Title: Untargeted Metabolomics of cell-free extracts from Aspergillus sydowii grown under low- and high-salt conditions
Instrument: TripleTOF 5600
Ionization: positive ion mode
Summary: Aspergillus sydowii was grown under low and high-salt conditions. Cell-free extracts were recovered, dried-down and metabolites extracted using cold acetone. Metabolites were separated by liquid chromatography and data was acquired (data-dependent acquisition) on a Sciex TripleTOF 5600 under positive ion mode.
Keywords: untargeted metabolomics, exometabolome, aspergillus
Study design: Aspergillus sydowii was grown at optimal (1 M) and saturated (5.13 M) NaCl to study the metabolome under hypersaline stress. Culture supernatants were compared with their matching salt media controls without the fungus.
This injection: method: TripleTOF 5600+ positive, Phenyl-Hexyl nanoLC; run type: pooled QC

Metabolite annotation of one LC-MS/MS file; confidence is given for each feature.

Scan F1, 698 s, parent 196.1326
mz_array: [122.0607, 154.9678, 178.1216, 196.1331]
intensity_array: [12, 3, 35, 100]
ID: The ion is C11H18NO2+. Confidence 0.99.
Assigned peaks: 122.0607 C7H8NO+; 178.1216 C11H16NO+; 196.1331 C11H18NO2+ (precursor)

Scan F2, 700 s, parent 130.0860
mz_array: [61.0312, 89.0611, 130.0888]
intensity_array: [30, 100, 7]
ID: The ion is C6H12NO2+. Confidence 1.00.
Assigned peaks: 89.0611 C4H9O2+

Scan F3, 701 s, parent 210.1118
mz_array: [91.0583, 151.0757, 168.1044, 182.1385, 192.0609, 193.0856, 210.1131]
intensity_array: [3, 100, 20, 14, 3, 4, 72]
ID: The ion is C11H16NO3+. Confidence 0.92.
Assigned peaks: 151.0757 C9H11O2+; 210.1131 C11H16NO3+ (precursor)

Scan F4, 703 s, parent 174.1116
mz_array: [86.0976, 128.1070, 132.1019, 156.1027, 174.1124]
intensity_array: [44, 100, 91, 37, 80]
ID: The ion is C8H16NO3+. Confidence 1.00.
Assigned peaks: 86.0976 C5H12N+; 128.1070 C7H14NO+; 132.1019 C6H14NO2+; 156.1027 C8H14NO2+; 174.1124 C8H16NO3+ (precursor)

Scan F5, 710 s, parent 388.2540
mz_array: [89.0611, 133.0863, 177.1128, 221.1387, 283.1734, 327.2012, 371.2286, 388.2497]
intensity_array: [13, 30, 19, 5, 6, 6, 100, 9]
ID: Best structure, with high confidence: Octaethylene glycol, OCCOCCOCCOCCOCCOCCOCCOCCO (C16H34O9, [M+NH4]+). Confidence 0.91.
Candidates for C16H34O9 [M+NH4]+, with the chance of each: Octaethylene glycol, OCCOCCOCCOCCOCCOCCOCCOCCO: 0.91; other: 0.09
Assigned peaks: 89.0611 C4H9O2+ (piece *CCOCCO); 133.0863 C6H13O3+ (piece *CCOCCOCCO); 177.1128 C8H17O4+ (piece *CCOCCOCCOCCO); 283.1734 C12H27O7+ (piece *OCCOCCOCCOCCOCCOCCO); 327.2012 C14H31O8+ (piece *OCCOCCOCCOCCOCCOCCOCCO); 371.2286 C16H35O9+

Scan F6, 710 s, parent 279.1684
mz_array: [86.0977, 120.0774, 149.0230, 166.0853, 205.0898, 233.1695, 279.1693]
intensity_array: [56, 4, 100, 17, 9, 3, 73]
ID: C15H23N2O3+; most likely C15H22N2O3 as [M+H]+. No structure assigned. Class: Carboxylic acids and derivatives. Confidence 0.96.
Candidates for C15H22N2O3 [M+H]+, with the chance of each: H-Ile-Phe, CCC(C)C(N)C(=O)NC(Cc1ccccc1)C(=O)O: 0.17; H-Leu-Phe-OH, CC(C)CC(N)C(=O)NC(Cc1ccccc1)C(=O)O: 0.06; other: 0.77
Assigned peaks: 86.0977 C5H12N+; 149.0230 C8H5O3+; 166.0853 C9H12NO2+; 279.1693 C15H23N2O3+ (precursor)

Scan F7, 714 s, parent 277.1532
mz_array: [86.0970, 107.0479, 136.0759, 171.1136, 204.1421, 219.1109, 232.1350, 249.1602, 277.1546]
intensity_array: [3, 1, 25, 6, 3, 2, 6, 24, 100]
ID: [M+H]+ of C15H20N2O3. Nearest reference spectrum Cyclo(Tyr-Leu), CC(C)CC1NC(=O)C(Cc2ccc(O)cc2)NC1=O; the fit is partial, so an isomer is as likely. Compound class: Organic acids and derivatives > Carboxylic acids and derivatives.
Assigned peaks: 86.0970 C5H12N+; 107.0479 C7H7O+; 136.0759 C8H10NO+; 171.1136 C8H15N2O2+; 232.1350 C14H18NO2+; 249.1602 C14H21N2O2+; 277.1546 C15H21N2O3+ (precursor)

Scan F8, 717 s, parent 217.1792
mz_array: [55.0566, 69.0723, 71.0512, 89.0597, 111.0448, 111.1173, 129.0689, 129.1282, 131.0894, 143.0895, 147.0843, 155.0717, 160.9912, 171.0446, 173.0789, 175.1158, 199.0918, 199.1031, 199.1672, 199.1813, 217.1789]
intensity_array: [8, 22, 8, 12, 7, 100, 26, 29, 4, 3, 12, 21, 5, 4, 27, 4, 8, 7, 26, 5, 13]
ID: C12H25O3+; most likely C12H24O3 as [M+H]+. No structure assigned. Confidence 0.93.
Candidates for C12H24O3 [M+H]+, with the chance of each: CC(C)C(=O)OCC(C)(C)C(O)C(C)C: 0.20; 3-hydroxy-2,4,4-trimethylpentyl 2-methylpropanoate, CC(C)C(=O)OCC(C)C(O)C(C)(C)C: 0.03; Propanoic acid, 2-methyl-, 2-ethyl-3-hydroxyhexyl ester, CCCC(O)C(CC)COC(=O)C(C)C: 0.03; other: 0.74
Assigned peaks: 111.1173 C8H15+; 129.1282 C8H17O+; 217.1789 C12H25O3+ (precursor)
